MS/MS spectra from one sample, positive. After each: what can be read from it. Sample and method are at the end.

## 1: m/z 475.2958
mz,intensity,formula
251.0463,54,C12H12O4P+
307.1087,100,C16H20O4P+
363.1711,73,C20H28O4P+
419.2335,39,C24H36O4P+
419.3066,6,
C28H44O4P+; most likely C28H43O4P as [M+H]+. No structure assigned. Class: Organic phosphoric acids and derivatives. (p = 0.99). RT = 33.0 min.
Ranked candidates for C28H43O4P [M+H]+: bis(2,4-ditert-butylphenyl) hydrogen phosphate, CC(C)(C)c1ccc(OP(=O)(O)Oc2ccc(C(C)(C)C)cc2C(C)(C)C)c(C(C)(C)C)c1 36%; other 64%

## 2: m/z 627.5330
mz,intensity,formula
91.0543,19,C7H7+
95.0855,39,C7H11+
105.0698,17,C8H9+
109.1011,23,C8H13+
119.0854,22,C9H11+
123.1168,15,C9H15+
133.1009,22,C10H13+
203.1798,15,C15H23+
341.3042,100,C21H41O3+
627.5334,20,C41H71O4+ precursor
C41H71O4+; most likely C41H72O5 as [M+H-H2O]+. No structure assigned. (p = 0.95). RT = 33.2 min

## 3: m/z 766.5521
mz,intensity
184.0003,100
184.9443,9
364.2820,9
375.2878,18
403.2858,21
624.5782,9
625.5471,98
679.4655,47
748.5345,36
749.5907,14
Not annotated. RT = 33.7 min

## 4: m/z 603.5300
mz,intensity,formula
95.0854,100,C7H11+
97.1011,46,C7H13+
109.1010,69,C8H13+
111.1167,22,C8H15+
121.1010,56,C9H13+
123.1166,27,C9H15+
135.1166,51,C10H15+
149.1322,26,C11H17+
265.2521,25,C18H33O+
603.5327,48,C39H71O4+ precursor
C39H71O4+; most likely C39H72O5 as [M+H-H2O]+. No structure assigned. (p = 0.96). RT = 33.8 min

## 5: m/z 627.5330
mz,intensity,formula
91.0542,30,C7H7+
93.0698,21,C7H9+
95.0854,55,C7H11+
97.1011,18,C7H13+
105.0698,23,C8H9+
109.1010,31,C8H13+
119.0854,33,C9H11+
123.1166,16,C9H15+
133.1010,22,C10H13+
341.3042,100,C21H41O3+
C41H71O4+; most likely C41H72O5 as [M+H-H2O]+. No structure assigned. (p = 0.95). RT = 34.2 min

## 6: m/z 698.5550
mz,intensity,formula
184.0731,85,
216.2727,4,
252.2668,16,
262.2518,15,C18H32N+
264.2682,100,C18H34N+
298.3112,5,C19H40NO+
307.9725,4,
515.4679,5,C31H63O5+
518.4904,7,C34H64NO2+
567.2364,4,
Fragments are those of a hexosylceramide. Mass fits HexCer 18:1;O2/16:1, C40H75NO8, as [M+H]+. Double-bond positions are not determined. RT = 34.4 min

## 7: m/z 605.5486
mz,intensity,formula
93.0699,15,C7H9+
95.0855,100,C7H11+
97.1011,47,C7H13+
107.0854,14,C8H11+
109.1011,63,C8H13+
111.1167,19,C8H15+
121.1011,44,C9H13+
123.1167,26,C9H15+
135.1167,36,C10H15+
149.1322,13,C11H17+
C39H73O4+; most likely C39H74O5 as [M+H-H2O]+. No structure assigned. Class: Glycerolipids. (p = 0.94). RT = 34.5 min

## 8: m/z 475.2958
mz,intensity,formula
251.0462,13,C12H12O4P+
307.1089,66,C16H20O4P+
363.1713,100,C20H28O4P+
419.2335,36,C24H36O4P+
C28H44O4P+; most likely C28H43O4P as [M+H]+. No structure assigned. (p = 0.99). RT = 35.2 min.
Ranked candidates for C28H43O4P [M+H]+: bis(2,4-ditert-butylphenyl) hydrogen phosphate, CC(C)(C)c1ccc(OP(=O)(O)Oc2ccc(C(C)(C)C)cc2C(C)(C)C)c(C(C)(C)C)c1 36%; other 64%

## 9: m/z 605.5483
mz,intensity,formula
95.0855,68,C7H11+
97.1011,32,C7H13+
109.1011,46,C8H13+
111.1167,18,C8H15+
121.1011,26,C9H13+
123.1166,24,C9H15+
135.1166,23,C10H15+
265.2521,22,C18H33O+
549.3127,13,
605.5491,100,C39H73O4+ precursor
C39H73O4+; most likely C39H74O5 as [M+H-H2O]+. No structure assigned. Class: Glycerolipids. (p = 0.94). RT = 35.6 min

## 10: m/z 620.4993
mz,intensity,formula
104.1069,100,C5H14NO+
124.9996,3,
184.0731,17,C5H15NO4P+
620.5003,24,C34H71NO6P+ precursor
Lipid LPC O-26:1 (C34H70NO6P, [M+H]+); chains and positions are not fixed. (p = 0.96). RT = 35.6 min

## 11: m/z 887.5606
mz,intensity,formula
184.0732,6,
263.2591,2,
269.2235,2,
283.0186,100,C6H13NaO9P+
341.3066,4,
345.7670,3,
536.6765,2,
605.5491,18,
627.5273,3,
832.7378,2,
C45H85NaO13P+; most likely C45H85O13P as [M+Na]+. No structure assigned. (p = 0.98). RT = 35.7 min

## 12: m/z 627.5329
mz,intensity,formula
91.0543,67,C7H7+
93.0699,40,C7H9+
95.0855,100,C7H11+
97.1013,25,C7H13+
105.0698,45,C8H9+
109.1011,48,C8H13+
119.0854,63,C9H11+
131.0855,23,C10H11+
133.1011,42,C10H13+
341.3041,60,C21H41O3+
C41H71O4+; most likely C41H72O5 as [M+H-H2O]+. No structure assigned. (p = 0.94). RT = 35.9 min

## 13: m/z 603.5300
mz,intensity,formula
95.0855,100,C7H11+
97.1012,44,C7H13+
109.1011,67,C8H13+
111.1168,23,C8H15+
121.1011,52,C9H13+
123.1167,34,C9H15+
135.1167,50,C10H15+
149.1322,25,C11H17+
265.2522,32,C18H33O+
603.5335,79,C39H71O4+ precursor
C39H71O4+; most likely C39H72O5 as [M+H-H2O]+. No structure assigned. Class: Glycerolipids. (p = 0.96). RT = 36.0 min

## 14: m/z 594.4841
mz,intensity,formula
104.1069,100,C5H14NO+
124.9997,4,
184.0730,19,C5H15NO4P+
594.4843,32,C32H69NO6P+ precursor
The ion is C32H69NO6P+. Class: Glycerophospholipids. (p = 1.00). RT = 36.1 min

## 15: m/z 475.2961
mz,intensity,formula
251.0467,7,C12H12O4P+
307.1086,57,C16H20O4P+
363.1710,100,C20H28O4P+
419.2334,35,C24H36O4P+
475.2950,3,C28H44O4P+ precursor
C28H44O4P+; most likely C28H43O4P as [M+H]+. No structure assigned. Class: Organic phosphoric acids and derivatives. (p = 0.99). RT = 36.3 min.
Ranked candidates for C28H43O4P [M+H]+: bis(2,4-ditert-butylphenyl) hydrogen phosphate, CC(C)(C)c1ccc(OP(=O)(O)Oc2ccc(C(C)(C)C)cc2C(C)(C)C)c(C(C)(C)C)c1 36%; other 64%

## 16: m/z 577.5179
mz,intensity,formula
95.0854,100,C7H11+
97.1011,42,C7H13+
109.1010,63,C8H13+
111.1168,17,C8H15+
121.1011,36,C9H13+
123.1166,32,C9H15+
135.1166,35,C10H15+
149.1322,17,C11H17+
265.2520,17,C18H33O+
577.5203,57,C37H69O4+ precursor
The ion is C37H69O4+. Class: Glycerolipids. (p = 1.00). RT = 36.6 min

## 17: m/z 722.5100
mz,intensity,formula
91.0541,7,C7H7+
93.0696,8,C7H9+
95.0855,7,C7H11+
119.0855,8,C9H11+
131.0853,7,C10H11+
184.0730,100,C5H15NO4P+
185.0767,26,
186.0778,9,
266.2840,15,C18H36N+
364.2594,6,C18H39NO4P+
The ion is C41H73NO7P+. (p = 0.99). RT = 38.7 min

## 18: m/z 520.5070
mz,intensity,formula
233.1533,3,
252.2683,13,C17H34N+
256.2631,2,
264.2683,100,C18H34N+
282.2788,20,C18H36NO+
288.2893,6,C17H38NO2+
502.4976,2,
520.5084,2,C34H66NO2+ precursor
[M+H-H2O]+ of Cer 18:1;O2/16:0, C34H67NO3 (rule-based lipid annotation). RT = 38.7 min

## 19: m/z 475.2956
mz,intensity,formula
251.0467,22,C12H12O4P+
307.1088,81,C16H20O4P+
363.1711,100,C20H28O4P+
419.2335,35,C24H36O4P+
C28H44O4P+; most likely C28H43O4P as [M+H]+. No structure assigned. (p = 0.99). RT = 39.3 min.
Ranked candidates for C28H43O4P [M+H]+: bis(2,4-ditert-butylphenyl) hydrogen phosphate, CC(C)(C)c1ccc(OP(=O)(O)Oc2ccc(C(C)(C)C)cc2C(C)(C)C)c(C(C)(C)C)c1 36%; other 64%

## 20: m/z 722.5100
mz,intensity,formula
91.0543,8,C7H7+
93.0699,8,C7H9+
119.0855,7,C9H11+
129.0545,7,C6H9O3+
131.0853,8,C10H11+
184.0731,100,C5H15NO4P+
185.0769,22,
186.0777,10,
266.2839,16,C18H36N+
364.2599,9,C18H39NO4P+
The ion is C41H73NO7P+. (p = 0.99). RT = 39.8 min

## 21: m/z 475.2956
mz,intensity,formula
251.0464,10,C12H12O4P+
307.1086,54,C16H20O4P+
363.1710,100,C20H28O4P+
419.2332,32,C24H36O4P+
C28H44O4P+; most likely C28H43O4P as [M+H]+. No structure assigned. (p = 0.99). RT = 40.6 min.
Ranked candidates for C28H43O4P [M+H]+: bis(2,4-ditert-butylphenyl) hydrogen phosphate, CC(C)(C)c1ccc(OP(=O)(O)Oc2ccc(C(C)(C)C)cc2C(C)(C)C)c(C(C)(C)C)c1 36%; other 64%

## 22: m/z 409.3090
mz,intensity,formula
239.1428,6,C17H19O+
241.1221,22,C16H17O2+
247.2054,17,C17H27O+
296.2132,12,C21H28O+•
297.1848,30,C20H25O2+
309.2213,6,C22H29O+
351.2680,7,C25H35O+
353.2474,47,C24H33O2+
381.3149,19,C27H41O+
409.3097,100,C28H41O2+ precursor
C28H41O2+; most likely C28H40O2 as [M+H]+. No structure assigned. (p = 0.78). RT = 40.6 min.
Ranked candidates for C28H40O2 [M+H]+: CC(C)(C)C1=CC(=C2C=C(C(C)(C)C)C(=O)C(C(C)(C)C)=C2)C=C(C(C)(C)C)C1=O 32%; CCCCC1=CC(=C2C=C(CCCC)C(=O)C(CCCC)=C2)C=C(CCCC)C1=O 7%; CCC(C)C1=CC(=C2C=C(C(C)CC)C(=O)C(C(C)CC)=C2)C=C(C(C)CC)C1=O 6%; CC(C)(C)C1=CC(=C2C=C(C(C)(C)C)C(=O)C(C(C)(C)C)=C2)C(=O)C(C(C)(C)C)=C1 3%; other 52%

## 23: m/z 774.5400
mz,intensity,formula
91.0541,2,
93.0699,3,
119.0856,3,
131.0854,3,
184.0732,100,C5H15NO4P+
185.0768,22,
186.0777,9,
292.2997,6,C20H38N+
385.2732,28,C25H37O3+
390.2759,10,C20H41NO4P+
The ion is C45H77NO7P+. (p = 0.99). RT = 41.1 min

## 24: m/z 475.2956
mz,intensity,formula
251.0464,24,C12H12O4P+
307.1089,85,C16H20O4P+
363.1713,100,C20H28O4P+
419.2338,39,C24H36O4P+
C28H44O4P+; most likely C28H43O4P as [M+H]+. No structure assigned. (p = 0.99). RT = 41.7 min.
Ranked candidates for C28H43O4P [M+H]+: bis(2,4-ditert-butylphenyl) hydrogen phosphate, CC(C)(C)c1ccc(OP(=O)(O)Oc2ccc(C(C)(C)C)cc2C(C)(C)C)c(C(C)(C)C)c1 36%; other 64%

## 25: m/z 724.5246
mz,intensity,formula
91.0542,36,C7H7+
93.0698,42,C7H9+
95.0854,50,C7H11+
105.0699,34,C8H9+
107.0853,34,C8H11+
119.0854,40,C9H11+
121.1012,37,C9H13+
266.2840,100,C18H36N+
361.2726,41,C23H37O3+
364.2607,39,C18H39NO4P+
The ion is C41H75NO7P+. (p = 1.00). RT = 42.0 min

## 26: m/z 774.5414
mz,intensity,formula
91.0542,13,C7H7+
93.0698,13,C7H9+
105.0698,9,C8H9+
119.0853,10,C9H11+
131.0854,9,C10H11+
184.0731,100,C5H15NO4P+
185.0768,22,
292.2995,23,C20H38N+
385.2731,23,C25H37O3+
390.2759,13,C20H41NO4P+
The ion is C45H77NO7P+. (p = 0.99). RT = 42.2 min

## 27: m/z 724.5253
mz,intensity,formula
95.0854,15,C7H11+
119.0853,24,C9H11+
121.1011,15,C9H13+
129.0544,16,C6H9O3+
133.1011,17,C10H13+
203.1791,28,C15H23+
266.2839,37,C18H36N+
269.2256,14,C20H29+
361.2728,100,C23H37O3+
364.2602,62,C18H39NO4P+
The ion is C41H75NO7P+. (p = 1.00). RT = 43.0 min

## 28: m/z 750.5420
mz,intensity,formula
93.0699,10,C7H9+
95.0855,10,C7H11+
119.0854,11,C9H11+
133.1010,9,C10H13+
266.2839,15,C18H36N+
292.2991,9,C20H38N+
361.2729,24,C23H37O3+
364.2603,25,C18H39NO4P+
387.2887,100,C25H39O3+
390.2758,16,C20H41NO4P+
The ion is C43H77NO7P+. (p = 1.00). RT = 43.2 min

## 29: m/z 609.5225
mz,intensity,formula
91.0540,33,C7H7+
93.0699,60,C7H9+
95.0854,88,C7H11+
97.0647,38,C6H9O+
107.0855,45,C8H11+
109.1010,45,C8H13+
121.1010,63,C9H13+
135.1166,40,C10H15+
279.2675,100,C19H35O+
609.5229,44,C41H69O3+ precursor
Ion C41H69O3+; neutral C41H68O3, RDBE 8; structure open. RT = 43.5 min

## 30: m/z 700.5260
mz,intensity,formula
95.0855,5,C7H11+
109.1012,3,C8H13+
121.1011,2,C9H13+
123.1167,2,C9H15+
263.2364,2,C18H31O+
266.2842,10,C18H36N+
311.2579,6,
337.2735,100,C21H37O3+
339.2890,4,
364.2606,20,C18H39NO4P+
[M+H]+ of PE O-34:3, C39H74NO7P; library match, given at the level the spectrum supports. RT = 43.5 min

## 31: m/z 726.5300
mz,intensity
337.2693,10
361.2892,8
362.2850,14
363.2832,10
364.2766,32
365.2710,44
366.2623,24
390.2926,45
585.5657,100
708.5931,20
No annotation. RT = 43.7 min

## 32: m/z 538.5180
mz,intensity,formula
149.0447,39,
264.2686,78,C18H34N+
266.2841,33,C18H36N+
281.0519,23,
283.0483,28,
284.2949,41,C18H38NO+
299.0616,28,
301.0586,36,
520.5097,23,C34H66NO2+
538.5189,100,C34H68NO3+ precursor
[M+H]+ of Cer 18:1;O2/16:0, C34H67NO3 (rule-based lipid annotation). RT = 44.0 min

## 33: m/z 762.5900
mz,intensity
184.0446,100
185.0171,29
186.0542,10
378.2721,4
Unassigned. RT = 44.2 min

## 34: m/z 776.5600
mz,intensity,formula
93.0699,5,C7H9+
95.0854,5,C7H11+
107.0853,4,
119.0855,4,
184.0730,100,C5H15NO4P+
185.0766,23,
186.0775,8,
292.2994,9,C20H38N+
387.2886,36,C25H39O3+
390.2757,11,C20H41NO4P+
The ion is C45H79NO7P+. (p = 1.00). RT = 44.3 min

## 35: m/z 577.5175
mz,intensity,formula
95.0855,100,C7H11+
97.1011,45,C7H13+
109.1011,67,C8H13+
111.1168,19,C8H15+
121.1011,40,C9H13+
123.1167,33,C9H15+
135.1167,33,C10H15+
149.1324,18,C11H17+
265.2522,22,C18H33O+
577.5186,60,C37H69O4+ precursor
The ion is C37H69O4+. (p = 1.00). RT = 44.4 min

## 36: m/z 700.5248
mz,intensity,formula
93.0700,9,C7H9+
95.0854,30,C7H11+
97.1011,11,C7H13+
107.0854,9,C8H11+
109.1011,17,C8H13+
121.1011,9,C9H13+
123.1164,10,C9H15+
266.2838,52,C18H36N+
337.2731,100,C21H37O3+
364.2604,23,C18H39NO4P+
[M+H]+ of PE O-34:3, C39H74NO7P; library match, given at the level the spectrum supports. Sum composition; the individual chains are not resolved. RT = 44.6 min

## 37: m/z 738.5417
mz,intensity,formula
119.0854,23,C9H11+
121.1011,14,C9H13+
129.0545,15,C6H9O3+
184.0731,46,C5H15NO4P+
185.0767,19,
186.0776,18,
203.1792,24,C15H23+
280.2994,34,C19H38N+
361.2730,100,C23H37O3+
378.2761,60,C19H41NO4P+
The ion is C42H77NO7P+. Class: Glycerophospholipids. (p = 1.00). RT = 44.6 min

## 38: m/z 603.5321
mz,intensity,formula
95.0855,100,C7H11+
97.1011,52,C7H13+
109.1010,59,C8H13+
111.1167,25,C8H15+
121.1011,63,C9H13+
123.1167,25,C9H15+
135.1167,60,C10H15+
149.1323,31,C11H17+
265.2521,36,C18H33O+
603.5340,46,C39H71O4+ precursor
C39H71O4+; most likely C39H72O5 as [M+H-H2O]+. No structure assigned. Class: Glycerolipids. (p = 0.96). RT = 44.7 min

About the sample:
Organism: Homo sapiens
Mass spectrometer: LTQ Orbitrap Velos
Preparation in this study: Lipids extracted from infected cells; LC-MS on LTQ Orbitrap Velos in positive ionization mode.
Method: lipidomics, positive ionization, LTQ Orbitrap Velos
Strain: 2B4
Material: cells
Dose: MOI 5
Treatment: icSARS-CoV infection
Time: 60 h post-infection
Data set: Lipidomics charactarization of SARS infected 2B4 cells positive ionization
